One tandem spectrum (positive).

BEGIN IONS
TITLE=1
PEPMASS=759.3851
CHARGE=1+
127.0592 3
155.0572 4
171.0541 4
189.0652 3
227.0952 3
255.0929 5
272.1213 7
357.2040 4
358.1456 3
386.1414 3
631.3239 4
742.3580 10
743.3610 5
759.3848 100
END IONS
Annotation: Ion C40H57N4NaO7P+; neutral C40H57N4O7P, RDBE 15; structure open. tR 2.3 min.
Peaks:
  m/z 759.3848 C40H57N4NaO7P+ (precursor)
  m/z 742.3580 C40H54N3NaO7P+

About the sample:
Study organism: Skin microbe isolates
Acquired on: impact HD
Sample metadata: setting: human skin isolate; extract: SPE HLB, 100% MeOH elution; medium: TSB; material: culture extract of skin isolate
Title: Human Skin Microbiome Isolates
